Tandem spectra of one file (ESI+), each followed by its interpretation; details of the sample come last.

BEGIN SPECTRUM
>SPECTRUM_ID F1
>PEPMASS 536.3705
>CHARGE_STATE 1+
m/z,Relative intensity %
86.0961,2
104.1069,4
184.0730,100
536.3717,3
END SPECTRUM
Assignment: LPC 19:1, C27H54NO7P, [M+H]+; lysophosphatidylcholine by its class-specific fragments. The chain is known only by its carbons and double bonds. It comes off at 3.6 min. Energy setting: 30.
Assigned peaks: 536.3717 = C27H55NO7P+ precursor; 184.0730 = C5H15NO4P+; 104.1069 = C5H14NO+

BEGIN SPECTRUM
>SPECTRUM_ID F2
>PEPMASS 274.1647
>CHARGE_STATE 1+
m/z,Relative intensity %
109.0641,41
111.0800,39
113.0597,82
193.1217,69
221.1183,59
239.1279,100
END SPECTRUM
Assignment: Ion C13H24NO5+, likely [M+NH4]+ of C13H20O5; structure open. (p = 0.95). It comes off at 3.6 min. Energy setting: 30.
Assigned peaks: 239.1279 = C13H19O4+ (loss of H2O + NH3); 193.1217 = C12H17O2+ (loss of CH7NO3); 113.0597 = C6H9O2+; 111.0800 = C7H11O+; 109.0641 = C7H9O+

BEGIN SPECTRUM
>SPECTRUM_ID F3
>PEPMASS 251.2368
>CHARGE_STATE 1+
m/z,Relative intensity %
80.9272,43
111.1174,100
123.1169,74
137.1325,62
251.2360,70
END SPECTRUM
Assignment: Composition C17H31O+; not identified further. (p = 0.98). It comes off at 3.6 min. Energy setting: 30.
Assigned peaks: 251.2360 = C17H31O+ precursor; 137.1325 = C10H17+; 123.1169 = C9H15+; 111.1174 = C8H15+
Chance of each structure for C17H30O [M+H]+: CC(=O)C(C)C1(C)CCC2(C)C(C)CCC2(C)C1 (0.18); CC1CC(CC2C3CCC(C3)C2(C)C)CCC1O (0.13); COCC1CC(C)C23CCC(C)C(C2)C(C)(C)C13 (0.13); something else (0.56)

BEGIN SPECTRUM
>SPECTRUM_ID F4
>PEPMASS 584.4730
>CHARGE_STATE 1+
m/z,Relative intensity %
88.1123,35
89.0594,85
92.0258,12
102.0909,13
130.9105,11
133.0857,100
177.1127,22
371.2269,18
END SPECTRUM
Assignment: Composition C30H66NO9+; not identified further. Likely class: Organooxygen compounds. (p = 0.97). It comes off at 3.6 min. Energy setting: 30.
Assigned peaks: 371.2269 = C16H35O9+; 177.1127 = C8H17O4+; 133.0857 = C6H13O3+; 92.0258 = C6H4O+•; 89.0594 = C4H9O2+

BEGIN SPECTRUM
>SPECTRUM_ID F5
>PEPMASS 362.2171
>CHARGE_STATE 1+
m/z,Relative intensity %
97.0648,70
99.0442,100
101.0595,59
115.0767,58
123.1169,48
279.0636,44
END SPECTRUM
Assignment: Composition C17H32NO7+; not identified further. (p = 0.97). It comes off at 3.6 min. Energy setting: 30.
Assigned peaks: 123.1169 = C9H15+; 101.0595 = C5H9O2+; 99.0442 = C5H7O2+; 97.0648 = C6H9O+
Chance of each structure for C17H28O7 [M+NH4]+: [6-oxo-6-(2-prop-2-enoyloxyethoxy)hexyl] 6-hydroxyhexanoate, C=CC(=O)OCCOC(=O)CCCCCOC(=O)CCCCCO (0.11); C=CC(=O)OCCCOC(C1COC(C)(C)O1)C1COC(C)(C)O1 (0.04); something else (0.85)

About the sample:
Species: Caenorhabditis elegans
Instrument: Thermo Orbitrap ID-X Tribrid
Medium: NGM plates with OP50, 51 mM NaCl
Material: whole worms (day 1 adults)
Time: day 1 adult
Genotype: osm-8(dr170) mutant
Method: positive mode lipidomics, C18
Sample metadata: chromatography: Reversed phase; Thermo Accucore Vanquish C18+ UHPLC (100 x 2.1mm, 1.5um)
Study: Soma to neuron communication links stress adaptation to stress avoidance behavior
